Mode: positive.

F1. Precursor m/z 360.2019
> 50 %: m/z 130.0862 [C6H12NO2+]
15–50 %: m/z 360.2031 [C17H30NO7+ precursor]
4–15 %: m/z 88.0755 [C4H10NO+] 300.1806 [C15H26NO5+] 190.1081 [C8H16NO4+] 113.0594 [C6H9O2+] 55.0184 [C3H3O+]
≤ 4 %: m/z 153.9408
Assignment: Best ion formula, uncertain: C17H30NO7+. Observed at 179 s.

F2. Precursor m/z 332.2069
> 50 %: m/z 113.0598 [C6H9O2+] 332.2063 [C16H30NO6+ precursor]
15–50 %: m/z 102.0913 [C5H12NO+] 260.1488 [C12H22NO5+] 55.0184 [C3H3O+] 101.0599 [C5H9O2+] 162.1122 [C7H16NO3+] 90.0551 [C3H8NO2+]
4–15 %: m/z 59.0496 [C3H7O+] 65.0386 [C5H5+]
Assignment: Precursor ion composition C16H30NO6+; no structure assigned. Observed at 181 s.

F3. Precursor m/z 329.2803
> 50 %: m/z 84.0809 [C5H10N+]
15–50 %: m/z 329.2805 [C18H37N2O3+ precursor]
4–15 %: m/z 266.2478 [C17H32NO+] 130.0862 [C6H12NO2+] 147.1129 [C6H15N2O2+]
≤ 4 %: m/z 271.9066 278.1888 174.9746 272.8398 129.1017 [C6H13N2O+] 100.9073 165.8865 124.8414
Assignment: Putatively Lauroyl Lysine (C18H36N2O3, [M+H]+): CCCCCCCCCCCC(=O)NCCCCC(N)C(=O)O Chain isomers are possible. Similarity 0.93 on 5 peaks. Observed at 297 s.

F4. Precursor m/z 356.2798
> 50 %: m/z 142.1590 [C9H20N+]
15–50 %: m/z 356.2791 [C20H38NO4+ precursor] 83.0856 [C6H11+] 184.1696 [C11H22NO+] 95.0855 [C7H11+]
4–15 %: m/z 121.1012 [C9H13+] 296.2571 233.2268 [C17H29+] 81.0700 [C6H9+] 167.1435 [C11H19O+] 107.0855 [C8H11+] 60.0446 [C2H6NO+] 135.1166 [C10H15+] 69.0702 [C5H9+] 149.1323 [C11H17+] 243.2117 109.1012 [C8H13+] 261.2207 [C18H29O+] 97.1011 [C7H13+] 55.0548 [C4H7+] 93.0702 [C7H9+] 55.0184 [C3H3O+] 287.7590 236.0874 75.0558 64.9761
Assignment: Ion formula C20H38NO4+; adduct and structure open. Observed at 358 s.

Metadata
Source given for the study: environmental samples
Acquired on: Q Exactive
Preparation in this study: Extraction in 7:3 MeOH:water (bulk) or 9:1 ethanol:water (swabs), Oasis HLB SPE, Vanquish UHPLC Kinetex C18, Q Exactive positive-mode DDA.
Sample: material: soil; method: C18 reversed-phase, positive mode, Q Exactive DDA
Data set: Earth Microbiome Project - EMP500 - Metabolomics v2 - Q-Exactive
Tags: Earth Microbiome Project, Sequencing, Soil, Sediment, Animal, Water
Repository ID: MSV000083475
